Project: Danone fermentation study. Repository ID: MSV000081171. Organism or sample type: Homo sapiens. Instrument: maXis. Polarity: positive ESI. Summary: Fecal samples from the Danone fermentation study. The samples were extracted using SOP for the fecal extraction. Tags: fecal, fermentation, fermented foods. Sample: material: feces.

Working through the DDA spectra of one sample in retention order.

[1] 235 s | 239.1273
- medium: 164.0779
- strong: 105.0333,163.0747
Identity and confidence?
Ion C13H19O4+, likely [M+H]+ of C13H18O4; structure open. Estimated probability 1.00.
Peaks: 163.0747 C10H11O2+ (C3H8O2 lost) | 105.0333 C7H5O+ (C6H14O3 lost)
Candidates for C13H18O4 [M+H]+, with the chance of each: 1-(2-hydroxypropoxy)propan-2-yl benzoate, CC(O)COCC(C)OC(=O)c1ccccc1: 30% | 3-(3-hydroxypropoxy)propyl benzoate, O=C(OCCCOCCCO)c1ccccc1: 12% | 2-(2-hydroxypropoxy)propyl benzoate, CC(O)COC(C)COC(=O)c1ccccc1: 6% | 1-(1-hydroxypropan-2-yloxy)propan-2-yl benzoate, CC(CO)OCC(C)OC(=O)c1ccccc1: 6% | 2-(1-hydroxypropan-2-yloxy)propyl benzoate, CC(CO)OC(C)COC(=O)c1ccccc1: 3% | something else: 43%

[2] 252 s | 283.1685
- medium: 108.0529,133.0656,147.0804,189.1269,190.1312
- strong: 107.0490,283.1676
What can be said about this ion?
Ion formula C19H23O2+; adduct and structure open. Estimated probability 1.00.
Peaks: 283.1676 C19H23O2+ precursor | 189.1269 C13H17O+ (C6H6O lost) | 147.0804 C10H11O+ (C9H12O lost) | 133.0656 C9H9O+ (C10H14O lost) | 107.0490 C7H7O+ (C12H16O lost)
Candidates for C19H24O3 [M+H-H2O]+, with the chance of each: Centrolobol, Oc1ccc(CCCCC(O)CCc2ccc(O)cc2)cc1: 10% | something else: 90%

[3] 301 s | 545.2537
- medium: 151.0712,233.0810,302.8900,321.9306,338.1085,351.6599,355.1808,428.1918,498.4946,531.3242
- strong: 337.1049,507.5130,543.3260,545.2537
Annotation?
No confident match or formula.

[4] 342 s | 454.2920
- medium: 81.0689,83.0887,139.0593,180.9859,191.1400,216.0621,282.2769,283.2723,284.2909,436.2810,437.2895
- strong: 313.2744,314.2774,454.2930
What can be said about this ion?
[M+H]+ of LPE 16:0, C21H44NO7P (rule-based lipid annotation).
Peaks: 454.2930 C21H45NO7P+ precursor | 436.2810 C21H43NO6P+ (H2O lost) | 313.2744 C19H37O3+ (C2H8NO4P lost) | 216.0621 C5H15NO6P+ | 81.0689 C6H9+

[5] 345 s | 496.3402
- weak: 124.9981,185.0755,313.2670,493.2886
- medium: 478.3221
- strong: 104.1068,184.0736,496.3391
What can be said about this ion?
[M+H]+ of LPC 16:0, C24H50NO7P (rule-based lipid annotation). The spectrum gives chain length, not branching or attachment site.
Peaks: 496.3391 C24H51NO7P+ precursor | 184.0736 C5H15NO4P+ | 104.1068 C5H14NO+

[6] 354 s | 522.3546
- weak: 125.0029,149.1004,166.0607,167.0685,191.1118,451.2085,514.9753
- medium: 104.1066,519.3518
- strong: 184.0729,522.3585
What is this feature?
Lipid: LPC 18:1 (C26H52NO7P, [M+H]+).
Peaks: 522.3585 C26H53NO7P+ precursor | 184.0729 C5H15NO4P+ | 104.1066 C5H14NO+

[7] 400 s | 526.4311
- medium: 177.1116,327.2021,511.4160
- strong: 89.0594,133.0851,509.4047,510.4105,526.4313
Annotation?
Ion C27H60NO8+, likely [M+NH4]+ of C27H56O8; structure open. Estimated probability 0.92.
Peaks: 526.4313 C27H60NO8+ precursor | 509.4047 C27H57O8+ (NH3 lost) | 327.2021 C14H31O8+ (C13H29N lost)
Candidates for C27H56O8 [M+NH4]+, with the chance of each: CCCCCCCCCCCCCOCCOCCOCCOCCOCCOCCOCCO: 23% | CC(C)CCCCCCCCCCOCCOCCOCCOCCOCCOCCOCCO: 16% | something else: 61%

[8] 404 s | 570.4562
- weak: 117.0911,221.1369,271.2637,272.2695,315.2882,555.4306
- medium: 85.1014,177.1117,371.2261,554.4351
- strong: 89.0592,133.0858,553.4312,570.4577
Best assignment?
Ion C29H64NO9+, likely [M+NH4]+ of C29H60O9; structure open. Estimated probability 0.95.
Peaks: 570.4577 C29H64NO9+ precursor | 553.4312 C29H61O9+ (NH3 lost) | 371.2261 C16H35O9+ (C13H29N lost) | 271.2637 C17H35O2+ | 221.1369 C10H21O5+ | 177.1117 C8H17O4+ | 133.0858 C6H13O3+ | 117.0911 C6H13O2+ | 89.0592 C4H9O2+ | 85.1014 C6H13+
Candidates for C29H60O9 [M+NH4]+, with the chance of each: CCCCCCCCCCCCCOCCOCCOCCOCCOCCOCCOCCOCCO: 33% | CC(C)CCCCCCCCCCOCCOCCOCCOCCOCCOCCOCCOCCO: 7% | something else: 60%

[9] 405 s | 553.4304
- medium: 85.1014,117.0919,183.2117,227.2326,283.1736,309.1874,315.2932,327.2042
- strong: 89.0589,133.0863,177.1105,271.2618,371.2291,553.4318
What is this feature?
Ion C29H61O9+, likely [M+H]+ of C29H60O9; structure open. Estimated probability 0.96.
Peaks: 553.4318 C29H61O9+ precursor | 371.2291 C16H35O9+ (C13H26 lost) | 283.1736 C12H27O7+ | 271.2618 C17H35O2+ | 133.0863 C6H13O3+ | 89.0589 C4H9O2+ | 85.1014 C6H13+
Candidates for C29H60O9 [M+H]+, with the chance of each: CCCCCCCCCCCCCOCCOCCOCCOCCOCCOCCOCCOCCO: 36% | CC(C)CCCCCCCCCCOCCOCCOCCOCCOCCOCCOCCOCCO: 5% | something else: 59%

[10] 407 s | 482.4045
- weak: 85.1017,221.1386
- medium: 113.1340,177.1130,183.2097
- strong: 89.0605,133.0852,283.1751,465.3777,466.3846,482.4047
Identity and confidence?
Ion C25H56NO7+, likely [M+NH4]+ of C25H52O7; structure open. Estimated probability 0.90.
Peaks: 482.4047 C25H56NO7+ precursor | 465.3777 C25H53O7+ (NH3 lost) | 283.1751 C12H27O7+ (C13H29N lost) | 183.2097 C13H27+ | 85.1017 C6H13+
Candidates for C25H52O7 [M+NH4]+, with the chance of each: CCCCCCCCCCCCCOCCOCCOCCOCCOCCOCCO: 33% | CC(C)CCCCCCCCCCOCCOCCOCCOCCOCCOCCO: 15% | something else: 52%

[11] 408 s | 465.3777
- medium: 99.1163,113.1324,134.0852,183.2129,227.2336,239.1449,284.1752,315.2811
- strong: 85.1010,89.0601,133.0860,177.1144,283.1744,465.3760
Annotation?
Ion C25H53O7+, likely [M+H]+ of C25H52O7; structure open. Estimated probability 0.95.
Peaks: 465.3760 C25H53O7+ precursor | 283.1744 C12H27O7+ (C13H26 lost) | 113.1324 C8H17+ | 99.1163 C7H15+ | 85.1010 C6H13+
Candidates for C25H52O7 [M+H]+, with the chance of each: CCCCCCCCCCCCCOCCOCCOCCOCCOCCOCCO: 34% | CC(C)CCCCCCCCCCOCCOCCOCCOCCOCCOCCO: 13% | something else: 53%

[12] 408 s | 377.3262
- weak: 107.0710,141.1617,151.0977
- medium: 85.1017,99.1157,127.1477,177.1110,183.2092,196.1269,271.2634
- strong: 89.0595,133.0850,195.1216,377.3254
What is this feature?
Ion C21H45O5+, likely [M+H]+ of C21H44O5; structure open. Likely class: Organooxygen compounds. Estimated probability 0.97.
Peaks: 377.3254 C21H45O5+ precursor | 271.2634 C17H35O2+ (C4H10O3 lost) | 195.1216 C8H19O5+ (C13H26 lost) | 127.1477 C9H19+ | 107.0710 C4H11O3+ | 99.1157 C7H15+ | 85.1017 C6H13+
Candidates for C21H44O5 [M+H]+, with the chance of each: 2-[2-[2-(2-tridecoxyethoxy)ethoxy]ethoxy]ethanol, CCCCCCCCCCCCCOCCOCCOCCOCCO: 43% | 2-[2-[2-[2-(11-methyldodecoxy)ethoxy]ethoxy]ethoxy]ethanol, CC(C)CCCCCCCCCCOCCOCCOCCOCCO: 5% | something else: 52%

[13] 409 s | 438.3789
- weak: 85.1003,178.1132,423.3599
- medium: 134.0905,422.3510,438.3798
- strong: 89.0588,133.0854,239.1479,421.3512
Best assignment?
Ion C23H52NO6+, likely [M+NH4]+ of C23H48O6; structure open. Likely class: Organooxygen compounds. Estimated probability 0.94.
Peaks: 438.3798 C23H52NO6+ precursor | 421.3512 C23H49O6+ (NH3 lost) | 239.1479 C10H23O6+ (C13H29N lost) | 85.1003 C6H13+
Candidates for C23H48O6 [M+NH4]+, with the chance of each: 2-[2-[2-[2-(2-tridecoxyethoxy)ethoxy]ethoxy]ethoxy]ethanol, CCCCCCCCCCCCCOCCOCCOCCOCCOCCO: 30% | something else: 70%

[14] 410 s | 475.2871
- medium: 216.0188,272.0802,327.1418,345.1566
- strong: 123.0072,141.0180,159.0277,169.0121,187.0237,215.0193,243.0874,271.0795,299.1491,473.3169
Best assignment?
Ion C24H43O9+, likely [M+H]+ of C24H42O9; structure open. Likely class: Carboxylic acids and derivatives. Estimated probability 0.95.
Peaks: 299.1491 C15H23O6+ (C9H20O3 lost) | 243.0874 C11H15O6+ | 215.0193 C8H7O7+ | 187.0237 C7H7O6+ | 169.0121 C7H5O5+ | 159.0277 C6H7O5+ | 141.0180 C6H5O4+
Candidates for C24H42O9 [M+H]+, with the chance of each: CCCCOC(=O)CC(C(=O)OCCCC)C(C(=O)OCCCC)C(O)C(=O)OCCCC (in silico): 15% | something else: 85%

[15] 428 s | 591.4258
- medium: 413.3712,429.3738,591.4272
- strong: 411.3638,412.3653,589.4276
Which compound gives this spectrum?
Ion C35H59O7+, likely [M+H]+ of C35H58O7; structure open. Estimated probability 0.94.
Peaks: 591.4272 C35H59O7+ precursor | 429.3738 C29H49O2+ (C6H10O5 lost) | 411.3638 C29H47O+ (C6H12O6 lost)
Candidates for C35H58O7 [M+H]+, with the chance of each: CCC(CCC(C)C1CCC2C3C(=O)C=C4CC(OC5OC(CO)C(O)C(O)C5O)CCC4(C)C3CCC12C)C(C)C: 47% | something else: 53%
